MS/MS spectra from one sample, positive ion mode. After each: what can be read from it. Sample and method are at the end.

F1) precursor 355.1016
153.041 72
191.070 100 C11H11O3+
243.065 90 C14H11O4+
246.052 42 C13H10O5+•
259.060 39 C14H11O5+ (loss of C2H8O4)
261.076 70 C14H13O5+ (loss of C2H6O4)
277.070 34 C14H13O6+ (loss of C2H6O3)
287.055 34 C15H11O6+ (loss of CH8O3)
305.065 77 C15H13O7+ (loss of CH6O2)
319.081 68 C16H15O7+ (loss of 2 H2O)
Identity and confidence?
C16H19O9+; most likely C16H18O9 as [M+H]+. No structure assigned. Estimated probability 0.95. RT = 176 s

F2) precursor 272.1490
99.044 14 C5H7O2+
173.096 61 C12H13O+ (loss of CH9NO4)
191.106 100 C12H15O2+ (loss of CH7NO3)
201.091 26 C13H13O2+ (loss of H9NO3)
209.117 73 C12H17O3+ (loss of CH5NO2)
219.101 70 C13H15O3+ (loss of 2 H2O + NH3)
226.107 36 C11H16NO4+ (loss of C2H6O)
237.112 49 C13H17O4+ (loss of H2O + NH3)
244.118 33 C11H18NO5+ (loss of C2H4)
255.122 64 C13H19O5+ (loss of NH3)
What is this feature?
Composition C13H22NO5+; not identified further. Estimated probability 1.00. RT = 174 s

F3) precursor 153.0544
65.039 11 C5H5+ (loss of C3H4O3)
79.054 15 C6H7+ (loss of C2H2O3)
93.033 17 C6H5O+ (loss of C2H4O2)
97.065 36 C6H9O+ (loss of C2O2)
107.049 11 C7H7O+ (loss of CH2O2)
107.085 13
110.060 43
111.044 82 C6H7O2+ (loss of C2H2O)
125.060 100 C7H9O2+ (loss of CO)
153.054 39 C8H9O3+ precursor
Annotation?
Composition C8H9O3+; not identified further. Estimated probability 1.00. RT = 146 s

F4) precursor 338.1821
136.062 100 C5H6N5+
137.066 2
164.093 4 C7H10N5+
193.097 5 C10H13N2O2+
240.967 2
302.161 4 C15H20N5O2+ (loss of 2 H2O)
320.171 18 C15H22N5O3+ (loss of H2O)
321.171 3
338.183 39 C15H24N5O4+ precursor
Identity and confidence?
C15H24N5O4+; most likely C15H23N5O4 as [M+H]+. No structure assigned. Estimated probability 0.96. RT = 161 s

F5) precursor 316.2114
109.101 44 C8H13+
133.101 89 C10H13+
147.117 53 C11H15+
173.096 81 C12H13O+
175.112 44
193.122 44
217.158 36 C15H21O+ (loss of CH9NO4)
245.153 100 C16H21O2+ (loss of H9NO3)
263.164 88 C16H23O3+ (loss of 2 H2O + NH3)
281.174 52 C16H25O4+ (loss of H2O + NH3)
Which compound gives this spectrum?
C16H30NO5+; most likely C16H26O5 as [M+NH4]+. No structure assigned. Estimated probability 0.98. RT = 190 s

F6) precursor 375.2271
70.065 29 C4H8N+
72.081 52 C4H10N+
86.096 18 C5H12N+
116.070 30 C5H10NO2+
116.107 18 C6H14NO+
120.081 24 C8H10N+
124.075 56 C7H10NO+
141.102 69 C7H13N2O+
233.164 15 C14H21N2O+
375.228 100 C21H31N2O4+ precursor
What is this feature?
C21H31N2O4+; most likely C21H30N2O4 as [M+H]+. No structure assigned. Estimated probability 0.82. RT = 184 s

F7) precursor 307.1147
81.070 3 C6H9+
116.107 7
123.117 5 C9H15+
193.047 3 C8H10NaO4+
200.146 6
202.107 3
216.123 3
247.094 24 C12H16NaO4+ (loss of C2H4O2)
261.109 13 C13H18NaO4+ (loss of CH2O2)
307.115 100 C14H20NaO6+ precursor
What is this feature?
C14H20NaO6+; most likely C14H20O6 as [M+Na]+. No structure assigned. Estimated probability 0.91. RT = 184 s

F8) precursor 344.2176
84.081 22 C5H10N+
86.096 26 C5H12N+
126.091 100 C7H12NO+
127.095 4
128.107 17 C7H14NO+
143.118 14 C7H15N2O+
156.102 4
189.123 93 C8H17N2O3+
190.127 4
199.180 5 C11H23N2O+
Which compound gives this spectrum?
C16H30N3O5+; most likely C16H29N3O5 as [M+H]+. No structure assigned. Class: Carboxylic acids and derivatives. Estimated probability 1.00. RT = 177 s.
Candidates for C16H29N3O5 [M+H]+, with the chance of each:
- CC(=O)NCCCCC(NC(=O)C(CC(C)C)NC(C)=O)C(=O)O (in silico) 0.15
- CCC(C)C(NC(C)=O)C(=O)NC(CCCCNC(C)=O)C(=O)O (in silico) 0.04
- none of these 0.81

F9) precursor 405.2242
163.036 4
246.154 6
247.167 33 C14H24NaO2+
248.170 4
265.178 3
341.208 4
386.201 5
387.213 100 C21H32NaO5+ (loss of H2O)
388.217 15
405.224 97 C21H34NaO6+ precursor
Which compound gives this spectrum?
C21H34NaO6+; most likely C21H34O6 as [M+Na]+. No structure assigned. Estimated probability 0.95. RT = 176 s

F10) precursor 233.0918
121.076 3 C7H9N2+
139.086 12
146.060 2 C9H8NO+ (loss of C3H5NO2)
159.091 16 C10H11N2+ (loss of C2H2O3)
161.107 2 C10H13N2+ (loss of C2O3)
187.087 7 C11H11N2O+ (loss of CH2O2)
189.102 4 C11H13N2O+ (loss of CO2)
215.082 5
216.102 4
233.092 100 C12H13N2O3+ precursor
Which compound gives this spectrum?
C12H13N2O3+; most likely C12H12N2O3 as [M+H]+. No structure assigned. Estimated probability 0.87. RT = 191 s

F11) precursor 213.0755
57.070 13 C4H9+
125.060 8 C7H9O2+ (loss of C3H4O3)
135.044 14 C8H7O2+ (loss of C2H6O3)
139.075 6 C8H11O2+ (loss of C2H2O3)
153.054 16 C8H9O3+ (loss of C2H4O2)
163.039 6 C9H7O3+ (loss of CH6O2)
167.070 13 C9H11O3+ (loss of CH2O2)
172.097 27
195.065 100 C10H11O4+ (loss of H2O)
213.076 21 C10H13O5+ precursor
Annotation?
C10H13O5+; most likely C10H12O5 as [M+H]+. No structure assigned. Estimated probability 0.97. RT = 167 s

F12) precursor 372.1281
129.054 35 C6H9O3+
147.065 50 C6H11O4+
191.070 37 C11H11O3+
219.065 30 C12H11O4+
243.065 47 C14H11O4+
261.075 28 C14H13O5+
263.055 63 C13H11O6+
305.065 91 C15H13O7+ (loss of CH9NO2)
319.081 100 C16H15O7+ (loss of 2 H2O + NH3)
337.091 65 C16H17O8+ (loss of H2O + NH3)
Best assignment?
C16H22NO9+; most likely C16H18O9 as [M+NH4]+. No structure assigned. Estimated probability 1.00. RT = 174 s

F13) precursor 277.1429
81.070 3 C6H9+
105.070 3 C8H9+
149.059 11 C9H9O2+
151.075 3 C9H11O2+
181.086 4 C10H13O3+ (loss of C6H8O)
231.065 6
233.080 4 C13H13O4+ (loss of C3H8)
259.060 8
259.132 14 C16H19O3+ (loss of H2O)
277.143 100 C16H21O4+ precursor
Best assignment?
Composition C16H21O4+; not identified further. Estimated probability 0.92. RT = 187 s

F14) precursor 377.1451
57.034 4 C3H5O+
69.033 8 C4H5O+
71.049 3 C4H7O+
81.033 4 C5H5O+
99.044 7 C5H7O2+
172.087 4 C10H10N3+
243.087 89 C12H11N4O2+
244.091 7
359.135 7 C17H19N4O5+ (loss of H2O)
377.145 100 C17H21N4O6+ precursor
Identity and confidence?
Putatively Riboflavin (C17H20N4O6, [M+H]+): Cc1cc2nc3c(=O)[nH]c(=O)nc-3n(CC(O)C(O)C(O)CO)c2cc1C. RT = 161 s

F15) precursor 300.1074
69.033 11 C4H5O+
85.028 56 C4H5O2+
120.044 100 C7H6NO+
127.039 18 C6H7O3+
138.055 89 C7H8NO2+
145.049 15 C6H9O4+
198.055 30 C12H8NO2+
264.086 22 C13H14NO5+ (loss of 2 H2O)
265.143 11
283.107 16
Identity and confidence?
C13H18NO7+; most likely C13H17NO7 as [M+H]+. No structure assigned. Estimated probability 0.97. RT = 153 s.
Candidates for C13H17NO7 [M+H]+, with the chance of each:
- O=C(O)c1ccccc1NC1OC(CO)C(O)C(O)C1O 0.36
- anthraniloyl-O-glucose, Nc1ccccc1C(=O)OC1OC(CO)C(O)C(O)C1O 0.05
- none of these 0.59

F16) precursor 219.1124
84.044 9 C4H6NO+
132.081 6 C9H10N+ (loss of C3H5NO2)
139.072 5
143.070 11
151.072 6
159.091 65 C10H11N2+ (loss of C2H4O2)
160.075 100 C10H10NO+ (loss of C2H5NO)
177.102 38 C10H13N2O+ (loss of C2H2O)
201.102 30 C12H13N2O+ (loss of H2O)
219.115 20
What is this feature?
C12H15N2O2+; most likely C12H14N2O2 as [M+H]+. No structure assigned. Estimated probability 0.84. RT = 145 s

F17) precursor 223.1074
135.091 11 C8H11N2+ (loss of C3H4O3)
145.076 41 C9H9N2+ (loss of C2H6O3)
159.969 12
163.086 100 C9H11N2O+ (loss of C2H4O2)
178.122 17
181.085 21 C10H13O3+ (loss of CH2N2)
183.101 22 C10H15O3+ (loss of CN2)
205.098 11
206.081 16 C11H12NO3+ (loss of NH3)
223.110 11 C11H15N2O3+ precursor
What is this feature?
C11H15N2O3+; most likely C11H14N2O3 as [M+H]+. No structure assigned. Estimated probability 0.75. RT = 169 s

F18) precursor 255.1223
99.044 40 C5H7O2+
133.065 31 C9H9O+
145.101 21 C11H13+
159.080 24 C11H11O+ (loss of C2H8O4)
173.096 100 C12H13O+ (loss of CH6O4)
177.090 36 C11H13O2+ (loss of C2H6O3)
191.106 93 C12H15O2+ (loss of CH2O2 + H2O)
201.091 37 C13H13O2+ (loss of 3 H2O)
219.101 52 C13H15O3+ (loss of 2 H2O)
237.111 31
What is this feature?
C13H19O5+; most likely C13H18O5 as [M+H]+. No structure assigned. Estimated probability 0.93. RT = 143 s

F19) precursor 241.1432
107.085 19 C8H11+
123.080 14 C8H11O+
135.117 18 C10H15+
137.096 54 C9H13O+
149.132 22 C11H17+ (loss of C2H4O4)
159.117 20 C12H15+ (loss of CH6O4)
177.127 100 C12H17O+ (loss of CH2O2 + H2O)
195.137 52 C12H19O2+ (loss of CH2O2)
199.116 28
223.132 25 C13H19O3+ (loss of H2O)
What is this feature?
C13H21O4+; most likely C13H20O4 as [M+H]+. No structure assigned. Estimated probability 0.98. RT = 191 s

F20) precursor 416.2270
81.070 11 C6H9+
84.081 8 C5H10N+
89.060 21 C4H9O2+
123.117 41 C9H15+
133.086 12 C6H13O3+
145.049 8 C6H9O4+
159.065 20 C7H11O4+
202.107 51 C9H16NO4+
216.123 100 C10H18NO4+
416.227 60 C20H34NO8+ precursor
Identity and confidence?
C20H34NO8+; most likely C20H33NO8 as [M+H]+. No structure assigned. Estimated probability 0.95. RT = 172 s

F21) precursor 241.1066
81.033 19 C5H5O+
117.070 100 C9H9+
119.085 14 C9H11+
135.080 24 C9H11O+
149.096 13 C10H13O+ (loss of C2H4O4)
163.075 36 C10H11O2+ (loss of C2H6O3)
177.091 38 C11H13O2+ (loss of CH2O2 + H2O)
195.101 44 C11H15O3+ (loss of CH2O2)
199.115 14
205.086 18 C12H13O3+ (loss of 2 H2O)
What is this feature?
C12H17O5+; most likely C12H16O5 as [M+H]+. No structure assigned. Estimated probability 0.95. RT = 160 s.
Candidates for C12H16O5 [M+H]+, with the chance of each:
- 2-carboxyethyl-5-furanpentanoic acid, O=C(O)CCCCc1ccc(CCC(=O)O)o1 0.18
- 3-methyl-5-carboxypropyl-2-furanpropanoic acid, Cc1cc(CCCC(=O)O)oc1CCC(=O)O 0.04
- none of these 0.78

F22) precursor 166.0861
84.960 10
93.070 2
102.970 3
103.054 2
107.085 3
120.081 100 C8H10N+ (loss of CH2O2)
121.084 6
131.049 4
149.060 3
166.085 6 C9H12NO2+ precursor
Which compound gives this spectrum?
Composition C9H12NO2+; not identified further. Possibly formed in the source. Estimated probability 1.00. RT = 169 s

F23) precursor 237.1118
131.085 25 C10H11+
145.101 40 C11H13+ (loss of C2H4O4)
159.080 25 C11H11O+ (loss of C2H6O3)
163.111 28 C11H15O+ (loss of C2H2O3)
173.096 100 C12H13O+ (loss of CH2O2 + H2O)
177.091 22 C11H13O2+ (loss of C2H4O2)
191.106 99 C12H15O2+ (loss of CH2O2)
201.091 21 C13H13O2+ (loss of 2 H2O)
209.117 17 C12H17O3+ (loss of CO)
219.101 47 C13H15O3+ (loss of H2O)
Annotation?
Composition C13H17O4+; not identified further. Estimated probability 1.00. RT = 176 s

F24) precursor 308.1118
73.028 9 C3H5O2+
130.065 73 C9H8N+
133.049 8 C5H9O4+
172.075 17 C11H10NO+
176.070 100 C10H10NO2+
190.031 7
218.081 13 C12H12NO3+ (loss of C3H6O3)
226.086 8 C14H12NO2+ (loss of CH6O4)
272.092 10 C15H14NO4+ (loss of 2 H2O)
286.086 42
Best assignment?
C15H18NO6+; most likely C15H17NO6 as [M+H]+. No structure assigned. Estimated probability 0.98. RT = 170 s

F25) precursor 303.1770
86.096 13
113.060 41
132.081 8
143.118 13
165.088 100 C6H9N6+
171.113 4 C8H15N2O2+
174.091 5
195.099 78
196.102 4
285.076 4
Best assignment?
[M]+ of C11H23N6O4; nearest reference C(OC)N(COC)c1nc(N)nc(N(COC)COC)[nH+]1, or a close isomer. RT = 183 s

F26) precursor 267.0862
85.028 8 C4H5O2+
165.102 6
181.049 6 C9H9O4+ (loss of C4H6O2)
189.054 24 C11H9O3+ (loss of C2H6O3)
193.049 67 C10H9O4+ (loss of C3H6O2)
207.113 9
217.049 100 C12H9O4+ (loss of CH6O2)
218.053 6
235.060 34 C12H11O5+ (loss of CH4O)
249.075 6 C13H13O5+ (loss of H2O)
Best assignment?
Composition C13H15O6+; not identified further. Estimated probability 0.95. RT = 182 s

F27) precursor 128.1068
55.054 9 C4H7+ (loss of C3H7NO)
60.045 4 C2H6NO+ (loss of C5H8)
69.070 21 C5H9+ (loss of C2H5NO)
81.070 5 C6H9+ (loss of CH5NO)
82.065 11 C5H8N+ (loss of C2H6O)
83.049 5 C5H7O+ (loss of C2H7N)
83.085 13 C6H11+ (loss of CH3NO)
86.096 100 C5H12N+ (loss of C2H2O)
100.076 5 C5H10NO+ (loss of C2H4)
128.107 28 C7H14NO+ precursor
What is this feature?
Composition C7H14NO+; not identified further. Estimated probability 1.00. RT = 143 s.
Candidates, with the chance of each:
- 3-Amino-5-methylhexanoic acid, CC(C)CC(N)CC(=O)O as [M+H-H2O]+ 0.24
- 4-butylazetidin-2-one, CCCCC1CC(=O)N1 as [M+H]+ 0.05
- 3-Amino-4-methylhexanoic acid, CCC(C)C(N)CC(=O)O as [M+H-H2O]+ 0.04
- 4-(2-methylpropyl)azetidin-2-one, CC(C)CC1CC(=O)N1 as [M+H]+ 0.03
- none of these 0.64

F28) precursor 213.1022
57.070 9
70.065 3
86.096 4
125.060 3
153.054 4
172.097 30
195.065 17
195.091 100 C13H11N2+ (loss of H2O)
196.095 9
213.102 57 C13H13N2O+ precursor
Best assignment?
C13H13N2O+; most likely C13H12N2O as [M+H]+. No structure assigned. Estimated probability 0.97. RT = 175 s.
Candidates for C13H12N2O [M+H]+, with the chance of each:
- Cordysinin C, CC(O)c1nccc2c1[nH]c1ccccc12 0.16
- 2-(9H-beta-Carbolin-1-yl)ethanol, OCCc1nccc2c1[nH]c1ccccc12 0.10
- none of these 0.74

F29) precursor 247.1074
130.065 28 C9H8N+ indolylmethyl (quinolinium)
146.060 17 C9H8NO+
159.091 83 C10H11N2+ tryptophan immonium
170.060 10 C11H8NO+ (loss of C2H7NO2)
187.086 14 C11H11N2O+ (loss of C2H4O2)
188.070 100 C11H10NO2+ (loss of C2H5NO)
189.074 6
201.102 70 C12H13N2O+ (loss of CH2O2)
205.097 20 C11H13N2O2+ (loss of C2H2O)
229.098 7
Annotation?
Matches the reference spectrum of N-Acetyltryptophan. Formula C13H14N2O3, ion [M+H]+, structure C(=O)(O)C(Cc1c[nH]c2ccccc12)N=C(C)O. RT = 188 s

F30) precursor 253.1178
151.039 41 C8H7O3+
153.066 50 C7H9N2O2+
165.066 23 C8H9N2O2+ (loss of C4H8O2)
191.082 18 C10H11N2O2+ (loss of C2H6O2)
193.049 17 C10H9O4+ (loss of C2H8N2)
207.113 41 C11H15N2O2+ (loss of CH2O2)
235.060 97
235.108 100 C12H15N2O3+ (loss of H2O)
236.091 40 C12H14NO4+ (loss of NH3)
253.120 27 C12H17N2O4+ precursor
What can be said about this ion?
Composition C12H17N2O4+; not identified further. Estimated probability 0.99. RT = 165 s

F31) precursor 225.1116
123.044 22 C7H7O2+
125.071 22
133.065 23 C9H9O+ (loss of C3H8O3)
135.044 100 C8H7O2+ (loss of C4H10O2)
147.080 8 C10H11O+ (loss of C2H6O3)
161.096 10 C11H13O+ (loss of CH2O2 + H2O)
165.090 8 C10H13O2+ (loss of C2H4O2)
171.080 10 C12H11O+ (loss of 3 H2O)
183.101 14 C10H15O3+ (loss of C2H2O)
207.113 10
Annotation?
C12H17O4+; most likely C12H16O4 as [M+H]+. No structure assigned. Estimated probability 0.95. RT = 149 s

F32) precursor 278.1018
81.070 20 C6H9+
216.102 79 C13H14NO2+ (loss of CH2O3)
217.086 38 C13H13O3+ (loss of CH3NO2)
231.065 34 C13H11O4+ (loss of CH5NO)
234.112 57 C13H16NO3+ (loss of CO2)
242.081 59 C14H12NO3+ (loss of 2 H2O)
243.064 36 C14H11O4+ (loss of H2O + NH3)
259.060 31
260.091 100 C14H14NO4+ (loss of H2O)
278.101 30 C14H16NO5+ precursor
Identity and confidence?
Composition C14H16NO5+; not identified further. Estimated probability 0.99. RT = 147 s

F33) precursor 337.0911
191.070 71 C11H11O3+
213.054 33 C13H9O3+
243.065 100 C14H11O4+ (loss of C2H6O4)
245.044 32 C13H9O5+ (loss of C3H8O3)
246.052 53 C13H10O5+•
259.060 52 C14H11O5+ (loss of C2H6O3)
275.091 29 C15H15O5+ (loss of CH2O3)
287.055 34 C15H11O6+ (loss of CH6O2)
305.065 43 C15H13O7+ (loss of CH4O)
319.080 64 C16H15O7+ (loss of H2O)
Best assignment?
Composition C16H17O8+; not identified further. Estimated probability 1.00. RT = 174 s

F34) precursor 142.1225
55.054 9 C4H7+ (loss of C4H9NO)
60.045 100 C2H6NO+ (loss of C6H10)
83.085 30 C6H11+ (loss of C2H5NO)
120.023 4
125.023 4
142.122 76 C8H16NO+ precursor
What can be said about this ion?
C8H16NO+; most likely C8H15NO as [M+H]+. No structure assigned. Estimated probability 0.93. RT = 170 s.
Candidates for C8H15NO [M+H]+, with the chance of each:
- N-Cyclohexylacetamide, CC(=O)NC1CCCCC1 0.47
- none of these 0.53

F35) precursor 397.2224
58.065 2 C3H8N+
164.082 17 C8H10N3O+
187.086 4 C11H11N2O+
199.086 35 C12H11N2O+
200.090 4
227.081 3 C13H11N2O2+
312.134 4 C17H18N3O3+ (loss of C5H11N)
340.165 13 C19H22N3O3+ (loss of C3H7N)
369.228 3 C21H29N4O2+ (loss of CO)
397.223 100 C22H29N4O3+ precursor
Identity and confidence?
C22H29N4O3+; most likely C22H28N4O3 as [M+H]+. No structure assigned. Estimated probability 0.86. RT = 172 s

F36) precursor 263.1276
81.070 24 C6H9+
95.085 12 C7H11+
123.044 12 C7H7O2+
123.080 62 C8H11O+
141.054 14 C7H9O3+
175.112 16 C12H15O+ (loss of C3H4O3)
185.096 23 C13H13O+ (loss of C2H6O3)
203.106 58 C13H15O2+ (loss of C2H4O2)
221.117 100 C13H17O3+ (loss of C2H2O)
263.128 45 C15H19O4+ precursor
Identity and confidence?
Composition C15H19O4+; not identified further. Estimated probability 0.99. RT = 165 s

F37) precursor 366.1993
165.100 60 C7H14N2NaO+
166.084 21 C7H13NNaO2+
196.094 17 C8H15NNaO3+
211.105 44 C8H16N2NaO3+
275.069 5
279.062 5
289.049 5
303.064 5
307.059 8
366.199 100 C16H29N3NaO5+ precursor
Which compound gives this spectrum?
C16H29N3NaO5+; most likely C16H29N3O5 as [M+Na]+. No structure assigned. Estimated probability 0.95. RT = 177 s.
Candidates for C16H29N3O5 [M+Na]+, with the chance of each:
- CC(=O)NCCCCC(NC(=O)C(CC(C)C)NC(C)=O)C(=O)O (in silico) 0.11
- CCC(C)C(NC(C)=O)C(=O)NC(CCCCNC(C)=O)C(=O)O (in silico) 0.05
- none of these 0.84

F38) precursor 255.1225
99.044 14 C5H7O2+
145.101 18 C11H13+
173.096 51 C12H13O+ (loss of CH6O4)
177.091 19 C11H13O2+ (loss of C2H6O3)
191.106 100 C12H15O2+ (loss of CH2O2 + H2O)
201.091 19 C13H13O2+ (loss of 3 H2O)
209.117 51 C12H17O3+ (loss of CH2O2)
219.101 50 C13H15O3+ (loss of 2 H2O)
237.112 29 C13H17O4+ (loss of H2O)
255.121 22 C13H19O5+ precursor
Best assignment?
Composition C13H19O5+; not identified further. Estimated probability 1.00. RT = 176 s

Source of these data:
Species: Alternaria
Acquired on: Q Exactive
Preparation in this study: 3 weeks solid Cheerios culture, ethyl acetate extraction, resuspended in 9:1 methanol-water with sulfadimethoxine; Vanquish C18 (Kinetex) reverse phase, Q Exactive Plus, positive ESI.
Extract: ethyl acetate
Material: fungal culture extract
Time: 3 weeks
Method: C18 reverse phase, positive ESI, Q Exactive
Study: Chemical and Genetic Fungal Diversity
